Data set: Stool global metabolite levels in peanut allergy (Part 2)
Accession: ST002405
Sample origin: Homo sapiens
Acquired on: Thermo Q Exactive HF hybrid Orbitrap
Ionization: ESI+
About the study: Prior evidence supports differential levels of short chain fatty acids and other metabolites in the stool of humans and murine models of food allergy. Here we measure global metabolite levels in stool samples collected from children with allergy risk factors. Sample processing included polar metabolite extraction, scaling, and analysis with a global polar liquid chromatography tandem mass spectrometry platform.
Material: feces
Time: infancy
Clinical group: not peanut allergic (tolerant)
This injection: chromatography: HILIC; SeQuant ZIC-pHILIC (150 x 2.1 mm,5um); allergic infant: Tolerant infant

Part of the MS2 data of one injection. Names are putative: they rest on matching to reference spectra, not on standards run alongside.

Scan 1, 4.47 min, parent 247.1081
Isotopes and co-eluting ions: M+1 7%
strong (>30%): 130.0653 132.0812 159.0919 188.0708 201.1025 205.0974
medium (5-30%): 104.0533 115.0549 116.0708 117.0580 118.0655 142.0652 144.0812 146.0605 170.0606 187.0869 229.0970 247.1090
Putatively N-Acetyltryptophan (C13H14N2O3, [M+H]+): CC(=O)NC(Cc1c[nH]c2ccccc12)C(=O)O.
Peak formulas, by exact mass: m/z 247.1090 C13H15N2O3+ (precursor); m/z 229.0970 C13H13N2O2+ (loss of H2O); m/z 205.0974 C11H13N2O2+ (loss of C2H2O); m/z 201.1025 C12H13N2O+ (loss of CH2O2); m/z 188.0708 C11H10NO2+ (*C(Cc1c[nH]c2ccccc12)C(=O)O); m/z 187.0869 C11H11N2O+ (loss of C2H4O2); m/z 170.0606 C11H8NO+ (loss of C2H7NO2); m/z 159.0919 C10H11N2+ tryptophan immonium; m/z 146.0605 C9H8NO+; m/z 144.0812 C10H10N+; m/z 142.0652 C10H8N+; m/z 132.0812 C9H10N+ (*Cc1c[nH]c2ccccc12); m/z 130.0653 C9H8N+ indolylmethyl (quinolinium); m/z 118.0655 C8H8N+ (*c1c[nH]c2ccccc12); m/z 115.0549 C9H7+

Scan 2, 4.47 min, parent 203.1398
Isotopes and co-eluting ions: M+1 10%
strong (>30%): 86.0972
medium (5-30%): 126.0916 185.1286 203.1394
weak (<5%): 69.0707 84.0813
C9H19N2O3+; most likely C9H18N2O3 as [M+H]+. No structure assigned. Class: Carboxylic acids and derivatives. Estimated probability 0.97.
Peak formulas, by exact mass: m/z 203.1394 C9H19N2O3+ (precursor); m/z 185.1286 C9H17N2O2+ (loss of H2O); m/z 126.0916 C7H12NO+ (loss of C2H7NO2); m/z 86.0972 C5H12N+; m/z 69.0707 C5H9+
Candidates for C9H18N2O3 [M+H]+, with the chance of each: Ala-Ile, CCC(C)C(NC(=O)C(C)N)C(=O)O (0.23); Ala-Leu, CC(C)CC(NC(=O)C(C)N)C(=O)O (0.04); something else (0.73)

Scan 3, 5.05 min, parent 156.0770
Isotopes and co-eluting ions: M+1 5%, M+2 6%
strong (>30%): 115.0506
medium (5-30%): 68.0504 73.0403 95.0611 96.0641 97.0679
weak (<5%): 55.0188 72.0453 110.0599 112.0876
The ion is C6H10N3O2+. Estimated probability 0.98.
Peak formulas, by exact mass: m/z 115.0506 C4H7N2O2+ (loss of C2H3N); m/z 95.0611 C5H7N2+ (loss of CH3NO2); m/z 73.0403 C2H5N2O+ (loss of C4H5NO); m/z 68.0504 C4H6N+ (loss of C2H4N2O2); m/z 55.0188 C3H3O+

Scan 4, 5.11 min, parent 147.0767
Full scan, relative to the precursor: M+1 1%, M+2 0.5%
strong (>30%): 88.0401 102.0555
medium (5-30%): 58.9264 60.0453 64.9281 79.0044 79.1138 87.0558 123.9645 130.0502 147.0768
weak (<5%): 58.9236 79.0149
Level 2: Asparagine methyl ester | C5H10N2O3 | [M+H]+ | COC(=O)C(N)CC(N)=O.
Peak formulas, by exact mass: m/z 147.0768 C5H11N2O3+ (precursor); m/z 130.0502 C5H8NO3+ (loss of NH3); m/z 102.0555 C4H8NO2+ (loss of CH3NO); m/z 88.0401 C3H6NO2+ (loss of C2H5NO); m/z 87.0558 C3H7N2O+ (loss of C2H4O2); m/z 60.0453 C2H6NO+ (loss of C3H5NO2)

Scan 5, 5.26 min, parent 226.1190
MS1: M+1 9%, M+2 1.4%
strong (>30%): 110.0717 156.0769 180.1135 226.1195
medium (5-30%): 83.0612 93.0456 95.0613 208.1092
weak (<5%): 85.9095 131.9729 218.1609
C10H16N3O3+; most likely C10H15N3O3 as [M+H]+. No structure assigned. Estimated probability 0.99.
Peak formulas, by exact mass: m/z 226.1195 C10H16N3O3+ (precursor); m/z 208.1092 C10H14N3O2+ (loss of H2O); m/z 180.1135 C9H14N3O+ (loss of CH2O2); m/z 156.0769 C6H10N3O2+ (loss of C4H6O); m/z 110.0717 C5H8N3+; m/z 95.0613 C5H7N2+; m/z 93.0456 C5H5N2+; m/z 83.0612 C4H7N2+

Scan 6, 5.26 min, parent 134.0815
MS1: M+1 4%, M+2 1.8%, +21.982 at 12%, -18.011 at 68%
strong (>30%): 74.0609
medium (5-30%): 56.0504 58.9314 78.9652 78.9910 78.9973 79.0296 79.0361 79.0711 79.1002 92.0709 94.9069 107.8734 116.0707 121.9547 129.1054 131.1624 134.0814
The ion is C5H12NO3+. Class: Carboxylic acids and derivatives. Estimated probability 0.98.
Peak formulas, by exact mass: m/z 134.0814 C5H12NO3+ (precursor); m/z 116.0707 C5H10NO2+ (loss of H2O); m/z 92.0709 C3H10NO2+ (loss of C2H2O); m/z 74.0609 C3H8NO+ (loss of C2H4O2); m/z 56.0504 C3H6N+ (loss of C2H6O3)
Candidates for C5H11NO3 [M+H]+, with the chance of each: (1-amino-1-hydroxypropan-2-yl) acetate, CC(=O)OC(C)C(N)O (0.08); methyl (2S,3S)-2-amino-3-hydroxybutanoate, COC(=O)C(N)C(C)O (0.06); something else (0.86)

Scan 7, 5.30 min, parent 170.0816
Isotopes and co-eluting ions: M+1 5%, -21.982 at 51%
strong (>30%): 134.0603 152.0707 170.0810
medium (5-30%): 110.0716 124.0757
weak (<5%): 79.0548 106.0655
pyridoxine, C8H11NO3, [M+H]+, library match (level 2). SMILES Cc1ncc(CO)c(CO)c1O. Belongs to Organoheterocyclic compounds > Pyridines and derivatives.
Peak formulas, by exact mass: m/z 170.0810 C8H12NO3+ (precursor); m/z 152.0707 C8H10NO2+ (loss of H2O); m/z 134.0603 C8H8NO+ (loss of 2 H2O); m/z 124.0757 C7H10NO+ (loss of CH2O2); m/z 106.0655 C7H8N+ (loss of CH2O2 + H2O); m/z 79.0548 C6H7+ (loss of C2H5NO3)

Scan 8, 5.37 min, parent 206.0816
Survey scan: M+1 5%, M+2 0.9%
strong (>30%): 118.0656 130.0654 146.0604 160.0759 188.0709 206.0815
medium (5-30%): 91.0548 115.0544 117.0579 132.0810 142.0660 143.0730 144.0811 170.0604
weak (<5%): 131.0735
Indolelactic acid, C11H11NO3, [M+H]+, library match (level 2). SMILES O=C(O)C(O)Cc1c[nH]c2ccccc12 Stereochemistry is not determined.
Peak formulas, by exact mass: m/z 206.0815 C11H12NO3+ (precursor); m/z 188.0709 C11H10NO2+ (loss of H2O); m/z 170.0604 C11H8NO+ (loss of 2 H2O); m/z 160.0759 C10H10NO+ (loss of CH2O2); m/z 146.0604 C9H8NO+ (loss of C2H4O2); m/z 144.0811 C10H10N+ (loss of CH2O3); m/z 143.0730 C10H9N+•; m/z 142.0660 C10H8N+ (loss of CH2O2 + H2O); m/z 132.0810 C9H10N+ (*Cc1c[nH]c2ccccc12); m/z 130.0654 C9H8N+ indolylmethyl (quinolinium); m/z 118.0656 C8H8N+ (*c1c[nH]c2ccccc12); m/z 117.0579 C8H7N+•; m/z 115.0544 C9H7+ (loss of C2H5NO3); m/z 91.0548 C7H7+

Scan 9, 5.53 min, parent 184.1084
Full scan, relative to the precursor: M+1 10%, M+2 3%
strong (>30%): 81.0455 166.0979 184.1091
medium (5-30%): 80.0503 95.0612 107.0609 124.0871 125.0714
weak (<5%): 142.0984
C8H14N3O2+; most likely C8H13N3O2 as [M+H]+. No structure assigned. Estimated probability 0.99.
Peak formulas, by exact mass: m/z 184.1091 C8H14N3O2+ (precursor); m/z 166.0979 C8H12N3O+ (loss of H2O); m/z 142.0984 C6H12N3O+ (loss of C2H2O); m/z 125.0714 C6H9N2O+ (loss of C2H5NO); m/z 124.0871 C6H10N3+ (loss of C2H4O2); m/z 107.0609 C6H7N2+ (loss of C2H7NO2); m/z 95.0612 C5H7N2+ (loss of C3H7NO2); m/z 81.0455 C4H5N2+; m/z 80.0503 C5H6N+
Candidates for C8H13N3O2 [M+H]+, with the chance of each: N-[(2S)-1-hydroxy-3-(1H-imidazol-5-yl)propan-2-yl]acetamide, CC(=O)NC(CO)Cc1c[nH]cn1 (in silico) (0.21); something else (0.79)

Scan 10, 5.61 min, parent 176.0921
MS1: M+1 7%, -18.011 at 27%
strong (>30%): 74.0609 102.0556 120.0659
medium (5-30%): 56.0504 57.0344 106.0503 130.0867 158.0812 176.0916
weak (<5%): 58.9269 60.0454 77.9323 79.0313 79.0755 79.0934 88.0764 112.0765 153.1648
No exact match. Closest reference: 2 -(Butylamido)-4-hydroxybutanoic acid, CCCC(=O)NC(CCO)C(=O)O ([M+H]+ 190.1074), shifted by -14.0157 (-CH2). So [M+H]+ of C7H13NO4. Probably one CH2 fewer (demethylated form or lower homolog); the site is not known. The link is tentative.
Peak formulas, by exact mass: m/z 176.0916 C7H14NO4+ (precursor); m/z 158.0812 C7H12NO3+ (loss of H2O); m/z 130.0867 C6H12NO2+ (loss of CH2O2); m/z 120.0659 C4H10NO3+ (loss of C3H4O); m/z 112.0765 C6H10NO+ (loss of CH2O2 + H2O); m/z 106.0503 C3H8NO3+ (loss of C4H6O); m/z 102.0556 C4H8NO2+ (loss of C3H6O2); m/z 74.0609 C3H8NO+; m/z 60.0454 C2H6NO+; m/z 57.0344 C3H5O+; m/z 56.0504 C3H6N+

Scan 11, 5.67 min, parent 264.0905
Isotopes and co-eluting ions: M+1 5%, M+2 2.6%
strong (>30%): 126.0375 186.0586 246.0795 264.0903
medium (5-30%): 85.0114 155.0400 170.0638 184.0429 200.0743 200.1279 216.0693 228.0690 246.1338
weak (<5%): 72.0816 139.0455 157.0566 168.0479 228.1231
C10H18NO5S+; most likely C10H17NO5S as [M+H]+. No structure assigned. Class: Azoles. Estimated probability 0.97.
Peak formulas, by exact mass: m/z 264.0903 C10H18NO5S+ (precursor); m/z 246.0795 C10H16NO4S+ (loss of H2O); m/z 228.0690 C10H14NO3S+ (loss of 2 H2O); m/z 216.0693 C9H14NO3S+ (loss of CH4O2); m/z 200.1279 C10H18NO3+ (loss of O2S); m/z 200.0743 C9H14NO2S+ (loss of CH2O2 + H2O); m/z 186.0586 C8H12NO2S+ (loss of C2H6O3); m/z 184.0429 C8H10NO2S+ (loss of C2H8O3); m/z 170.0638 C8H12NOS+ (loss of C2H6O4); m/z 168.0479 C8H10NOS+ (loss of C2H8O4); m/z 155.0400 C7H9NOS+•; m/z 126.0375 C6H8NS+; m/z 85.0114 C4H5S+; m/z 72.0816 C4H10N+

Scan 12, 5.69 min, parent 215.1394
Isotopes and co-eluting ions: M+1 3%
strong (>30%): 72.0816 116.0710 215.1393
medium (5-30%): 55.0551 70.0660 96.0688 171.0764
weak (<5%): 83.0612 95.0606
Level 2: Valylproline | C10H18N2O3 | [M+H]+ | C(=O)(O)C1CCCN1C(=O)C(N)C(C)C.
Peak formulas, by exact mass: m/z 215.1393 C10H19N2O3+ (precursor); m/z 116.0710 C5H10NO2+ (*N1CCCC1C(=O)O); m/z 72.0816 C4H10N+ valine immonium; m/z 70.0660 C4H8N+ pyrrolinium (proline/pyrrolidine immonium); m/z 55.0551 C4H7+

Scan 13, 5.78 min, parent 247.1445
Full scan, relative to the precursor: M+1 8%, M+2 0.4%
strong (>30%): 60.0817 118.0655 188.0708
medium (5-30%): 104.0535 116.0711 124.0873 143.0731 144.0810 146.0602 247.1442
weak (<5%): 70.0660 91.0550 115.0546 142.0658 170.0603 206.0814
[M]+ of Hypaphorine (C14H19N2O2); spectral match. C(c1c[nH]c2ccccc12)C(C(=O)O)[N+](C)(C)C. Class: Organic acids and derivatives / Carboxylic acids and derivatives.
Peak formulas, by exact mass: m/z 247.1442 C14H19N2O2+ (precursor); m/z 188.0708 C11H10NO2+ (*C(Cc1c[nH]c2ccccc12)C(=O)O); m/z 170.0603 C11H8NO+ (loss of C3H11NO); m/z 146.0602 C9H8NO+; m/z 144.0810 C10H10N+; m/z 142.0658 C10H8N+; m/z 118.0655 C8H8N+ (*c1c[nH]c2ccccc12); m/z 115.0546 C9H7+; m/z 91.0550 C7H7+; m/z 60.0817 C3H10N+ protonated trimethylamine

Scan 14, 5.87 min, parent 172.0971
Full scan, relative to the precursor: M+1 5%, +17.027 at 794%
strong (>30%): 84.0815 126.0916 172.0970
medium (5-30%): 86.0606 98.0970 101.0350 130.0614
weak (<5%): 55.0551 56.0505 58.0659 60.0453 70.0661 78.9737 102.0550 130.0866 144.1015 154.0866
The ion is C8H14NO3+. Class: Carboxylic acids and derivatives. Estimated probability 1.00.
Peak formulas, by exact mass: m/z 172.0970 C8H14NO3+ (precursor); m/z 144.1015 C7H14NO2+ (loss of CO); m/z 126.0916 C7H12NO+ (loss of CH2O2); m/z 98.0970 C6H12N+ (loss of C2H2O3); m/z 86.0606 C4H8NO+ (loss of C4H6O2); m/z 84.0815 C5H10N+ (loss of C3H4O3)

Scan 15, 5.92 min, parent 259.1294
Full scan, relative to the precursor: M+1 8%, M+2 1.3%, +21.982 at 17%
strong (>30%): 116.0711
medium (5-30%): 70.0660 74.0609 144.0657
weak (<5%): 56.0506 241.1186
C11H19N2O5+; most likely C11H18N2O5 as [M+H]+. No structure assigned. Class: Carboxylic acids and derivatives. Estimated probability 1.00.
Peak formulas, by exact mass: m/z 144.0657 C6H10NO3+; m/z 116.0711 C5H10NO2+; m/z 74.0609 C3H8NO+; m/z 70.0660 C4H8N+

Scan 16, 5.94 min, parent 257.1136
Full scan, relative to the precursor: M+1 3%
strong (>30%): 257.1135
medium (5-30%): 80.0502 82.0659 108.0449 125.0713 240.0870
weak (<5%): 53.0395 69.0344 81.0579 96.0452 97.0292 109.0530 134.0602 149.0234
C11H17N2O5+; most likely C11H16N2O5 as [M+H]+. No structure assigned. Estimated probability 0.75.
Peak formulas, by exact mass: m/z 257.1135 C11H17N2O5+ (precursor); m/z 240.0870 C11H14NO5+ (loss of NH3); m/z 149.0234 C8H5O3+; m/z 125.0713 C6H9N2O+; m/z 108.0449 C6H6NO+; m/z 96.0452 C5H6NO+; m/z 82.0659 C5H8N+; m/z 80.0502 C5H6N+; m/z 69.0344 C4H5O+; m/z 53.0395 C4H5+
Candidates for C11H16N2O5 [M+H]+, with the chance of each: 1-(beta-Ribofuranosyl)-1,4-dihydronicotinamide, NC(=O)C1=CN(C2OC(CO)C(O)C2O)C=CC1 (0.49); something else (0.51)

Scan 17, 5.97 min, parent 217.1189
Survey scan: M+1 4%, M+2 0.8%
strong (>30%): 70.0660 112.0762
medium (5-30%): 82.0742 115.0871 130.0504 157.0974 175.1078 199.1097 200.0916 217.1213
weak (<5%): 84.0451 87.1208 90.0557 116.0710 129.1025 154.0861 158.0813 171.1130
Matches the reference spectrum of 2,5-Bis(acetylamino)pentanoic acid. Formula C9H16N2O4, ion [M+H]+, structure CC(=O)NCCCC(NC(C)=O)C(=O)O.
Peak formulas, by exact mass: m/z 217.1213 C9H17N2O4+ (precursor); m/z 175.1078 C7H15N2O3+ (loss of C2H2O); m/z 171.1130 C8H15N2O2+ (loss of CH2O2); m/z 158.0813 C7H12NO3+ (loss of C2H5NO); m/z 157.0974 C7H13N2O2+ (loss of C2H4O2); m/z 129.1025 C6H13N2O+ (loss of C3H4O3); m/z 116.0710 C5H10NO2+; m/z 115.0871 C5H11N2O+; m/z 112.0762 C6H10NO+; m/z 70.0660 C4H8N+

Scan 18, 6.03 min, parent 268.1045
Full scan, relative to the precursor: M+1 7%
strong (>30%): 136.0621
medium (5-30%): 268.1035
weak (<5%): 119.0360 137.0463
The ion is C10H14N5O4+. Estimated probability 0.99.
Peak formulas, by exact mass: m/z 268.1035 C10H14N5O4+ (precursor); m/z 136.0621 C5H6N5+
Candidates for C10H13N5O4 [M+H]+, with the chance of each: 2-(hydroxymethyl)-5-(2-imino-1H-purin-9-yl)oxolane-3,4-diol, N=c1nc2c(c[nH]1)ncn2C1OC(CO)C(O)C1O (0.10); Adenosine, Nc1ncnc2c1ncn2C1OC(CO)C(O)C1O (0.05); Nc1nncc2c1ncn2C1OC(CO)C(O)C1O (0.04); something else (0.81)

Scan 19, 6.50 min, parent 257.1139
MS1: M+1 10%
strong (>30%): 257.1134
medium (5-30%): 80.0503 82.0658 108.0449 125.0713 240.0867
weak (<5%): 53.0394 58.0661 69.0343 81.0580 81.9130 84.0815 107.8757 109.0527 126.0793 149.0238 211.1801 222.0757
C11H17N2O5+; most likely C11H16N2O5 as [M+H]+. No structure assigned. Estimated probability 0.74.
Peak formulas, by exact mass: m/z 257.1134 C11H17N2O5+ (precursor); m/z 240.0867 C11H14NO5+ (loss of NH3); m/z 222.0757 C11H12NO4+ (loss of H2O + NH3); m/z 149.0238 C8H5O3+; m/z 125.0713 C6H9N2O+; m/z 108.0449 C6H6NO+; m/z 84.0815 C5H10N+; m/z 82.0658 C5H8N+; m/z 80.0503 C5H6N+; m/z 58.0661 C3H8N+; m/z 53.0394 C4H5+
Candidates for C11H16N2O5 [M+H]+, with the chance of each: 1-(beta-Ribofuranosyl)-1,4-dihydronicotinamide, NC(=O)C1=CN(C2OC(CO)C(O)C2O)C=CC1 (0.49); something else (0.51)

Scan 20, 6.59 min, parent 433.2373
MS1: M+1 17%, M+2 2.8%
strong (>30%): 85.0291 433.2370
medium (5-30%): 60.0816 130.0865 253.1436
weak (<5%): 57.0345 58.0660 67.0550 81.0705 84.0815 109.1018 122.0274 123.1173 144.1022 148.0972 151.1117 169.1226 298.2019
C20H37N2O6S+; most likely C20H36N2O6S as [M+H]+. No structure assigned. Estimated probability 0.93.
Peak formulas, by exact mass: m/z 433.2370 C20H37N2O6S+ (precursor); m/z 298.2019 C16H28NO4+; m/z 253.1436 C14H21O4+; m/z 169.1226 C10H17O2+; m/z 151.1117 C10H15O+; m/z 144.1022 C7H14NO2+; m/z 130.0865 C6H12NO2+; m/z 123.1173 C9H15+; m/z 122.0274 C3H8NO2S+; m/z 85.0291 C4H5O2+; m/z 84.0815 C5H10N+; m/z 81.0705 C6H9+; m/z 67.0550 C5H7+; m/z 60.0816 C3H10N+; m/z 58.0660 C3H8N+; m/z 57.0345 C3H5O+
Candidates for C20H36N2O6S [M+H]+, with the chance of each: CCCCCC=CC(CC(=O)OC(CC(=O)[O-])C[N+](C)(C)C)SCC(N)C(=O)O (in silico) (0.14); CCCCCC=CC(CC(=O)OC(CCC(=O)[O-])[N+](C)(C)C)SCC(N)C(=O)O (in silico) (0.03); something else (0.83)

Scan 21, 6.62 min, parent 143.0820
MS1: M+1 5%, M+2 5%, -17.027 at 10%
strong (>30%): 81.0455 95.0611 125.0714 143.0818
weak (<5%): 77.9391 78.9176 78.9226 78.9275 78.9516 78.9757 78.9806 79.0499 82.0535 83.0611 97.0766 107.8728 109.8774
C6H11N2O2+; most likely C6H10N2O2 as [M+H]+. No structure assigned. Estimated probability 0.98.
Peak formulas, by exact mass: m/z 143.0818 C6H11N2O2+ (precursor); m/z 125.0714 C6H9N2O+ (loss of H2O); m/z 97.0766 C5H9N2+ (loss of CH2O2); m/z 95.0611 C5H7N2+ (loss of CH4O2); m/z 81.0455 C4H5N2+ (loss of C2H6O2)

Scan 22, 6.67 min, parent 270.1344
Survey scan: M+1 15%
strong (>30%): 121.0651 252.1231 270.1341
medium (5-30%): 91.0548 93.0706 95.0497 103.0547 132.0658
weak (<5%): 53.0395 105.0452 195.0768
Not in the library, but it fragments like 3-hydroxypentanoyl tyramine (CCC(O)CC(=O)NCCc1ccc(O)cc1) offset by +31.9898 = +O2. Ion C13H20NO5+, neutral C13H19NO5. The scaffold is a hypothesis.
Peak formulas, by exact mass: m/z 270.1341 C13H20NO5+ (precursor); m/z 252.1231 C13H18NO4+ (loss of H2O); m/z 132.0658 C5H10NO3+; m/z 121.0651 C8H9O+; m/z 103.0547 C8H7+; m/z 95.0497 C6H7O+; m/z 93.0706 C7H9+; m/z 91.0548 C7H7+

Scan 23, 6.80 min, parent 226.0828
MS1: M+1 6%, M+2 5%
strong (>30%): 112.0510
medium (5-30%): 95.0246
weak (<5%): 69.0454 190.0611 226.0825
The ion is C9H12N3O4+. Class: Diazines. Estimated probability 1.00.
Peak formulas, by exact mass: m/z 226.0825 C9H12N3O4+ (precursor); m/z 112.0510 C4H6N3O+; m/z 95.0246 C4H3N2O+
Candidates for C9H11N3O4 [M+H]+, with the chance of each: 3'-deoxy-3',4'-didehydro-cytidine, Nc1ccn(C2OC(CO)=CC2O)c(=O)n1 (0.16); Ancitabine, N=c1ccn2c(n1)OC1C(O)C(CO)OC12 (0.15); Nc1ccn(C2CC(O)C(C=O)O2)c(=O)n1 (0.11); something else (0.58)

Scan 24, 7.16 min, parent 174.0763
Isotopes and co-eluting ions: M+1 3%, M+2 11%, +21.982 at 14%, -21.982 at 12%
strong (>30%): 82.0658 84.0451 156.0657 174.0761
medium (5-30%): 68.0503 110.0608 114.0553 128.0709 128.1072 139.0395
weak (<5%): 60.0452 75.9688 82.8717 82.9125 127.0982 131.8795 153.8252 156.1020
The ion is C7H12NO4+. Estimated probability 1.00.
Peak formulas, by exact mass: m/z 174.0761 C7H12NO4+ (precursor); m/z 156.0657 C7H10NO3+ (loss of H2O); m/z 139.0395 C7H7O3+ (loss of H2O + NH3); m/z 128.0709 C6H10NO2+ (loss of CH2O2); m/z 114.0553 C5H8NO2+ (loss of C2H4O2); m/z 110.0608 C6H8NO+ (loss of CH2O2 + H2O); m/z 84.0451 C4H6NO+ (loss of C3H6O3); m/z 82.0658 C5H8N+ (loss of C2H4O4); m/z 68.0503 C4H6N+
Candidates for C7H11NO4 [M+H]+, with the chance of each: 1-(2-hydroxyethyl)-5-oxopyrrolidine-2-carboxylic acid, O=C(O)C1CCC(=O)N1CCO (0.16); 4-amino-5,6-dioxoheptanoic acid, CC(=O)C(=O)C(N)CCC(=O)O (0.04); CC(=O)C(=O)NCCCC(=O)O (in silico) (0.03); something else (0.77)

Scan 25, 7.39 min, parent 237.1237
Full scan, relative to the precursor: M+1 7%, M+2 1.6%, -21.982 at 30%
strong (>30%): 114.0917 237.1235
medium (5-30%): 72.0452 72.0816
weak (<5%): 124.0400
C12H17N2O3+; most likely C12H16N2O3 as [M+H]+. No structure assigned. Estimated probability 0.84.
Peak formulas, by exact mass: m/z 237.1235 C12H17N2O3+ (precursor); m/z 114.0917 C6H12NO+; m/z 72.0816 C4H10N+; m/z 72.0452 C3H6NO+
Candidates for C12H16N2O3 [M+H]+, with the chance of each: CC(=O)NCCCCOC(=O)c1ccncc1 (in silico) (0.14); something else (0.86)

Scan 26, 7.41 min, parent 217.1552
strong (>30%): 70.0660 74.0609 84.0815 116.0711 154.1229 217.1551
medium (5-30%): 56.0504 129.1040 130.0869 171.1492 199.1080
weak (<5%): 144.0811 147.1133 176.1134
C10H21N2O3+; most likely C10H20N2O3 as [M+H]+. No structure assigned. Estimated probability 0.94.
Peak formulas, by exact mass: m/z 217.1551 C10H21N2O3+ (precursor); m/z 171.1492 C9H19N2O+ (loss of CH2O2); m/z 154.1229 C9H16NO+ (loss of CH5NO2); m/z 147.1133 C6H15N2O2+ (loss of C4H6O); m/z 130.0869 C6H12NO2+ (loss of C4H9NO); m/z 116.0711 C5H10NO2+; m/z 84.0815 C5H10N+; m/z 74.0609 C3H8NO+; m/z 70.0660 C4H8N+; m/z 56.0504 C3H6N+

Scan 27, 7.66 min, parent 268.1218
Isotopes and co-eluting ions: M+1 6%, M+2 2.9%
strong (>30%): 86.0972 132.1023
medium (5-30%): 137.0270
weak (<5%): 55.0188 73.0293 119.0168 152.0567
C10H22NO5S+ fits the precursor and fragments; [M+H]+ of C10H21NO5S. Structure not assigned.
Peak formulas, by exact mass: m/z 137.0270 C4H9O3S+; m/z 132.1023 C6H14NO2+; m/z 86.0972 C5H12N+; m/z 73.0293 C3H5O2+; m/z 55.0188 C3H3O+

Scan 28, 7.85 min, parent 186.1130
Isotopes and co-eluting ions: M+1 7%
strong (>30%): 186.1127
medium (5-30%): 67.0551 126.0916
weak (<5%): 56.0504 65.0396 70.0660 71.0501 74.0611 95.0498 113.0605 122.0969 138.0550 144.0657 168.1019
The ion is C9H16NO3+. Estimated probability 1.00.
Peak formulas, by exact mass: m/z 186.1127 C9H16NO3+ (precursor); m/z 168.1019 C9H14NO2+ (loss of H2O); m/z 144.0657 C6H10NO3+ (loss of C3H6); m/z 138.0550 C7H8NO2+ (loss of C2H8O); m/z 126.0916 C7H12NO+ (loss of C2H4O2); m/z 122.0969 C8H12N+ (loss of CH2O2 + H2O); m/z 113.0605 C6H9O2+ (loss of C3H7NO); m/z 95.0498 C6H7O+ (loss of C3H9NO2); m/z 74.0611 C3H8NO+; m/z 71.0501 C4H7O+; m/z 70.0660 C4H8N+; m/z 67.0551 C5H7+; m/z 65.0396 C5H5+; m/z 56.0504 C3H6N+

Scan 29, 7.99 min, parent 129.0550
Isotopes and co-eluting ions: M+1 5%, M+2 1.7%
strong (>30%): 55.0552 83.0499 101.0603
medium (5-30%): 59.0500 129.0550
The ion is C6H9O3+. Class: Lactones. Estimated probability 1.00.
Peak formulas, by exact mass: m/z 129.0550 C6H9O3+ (precursor); m/z 101.0603 C5H9O2+ (loss of CO); m/z 83.0499 C5H7O+ (loss of CH2O2); m/z 59.0500 C3H7O+ (loss of C3H2O2); m/z 55.0552 C4H7+ (loss of C2H2O3)
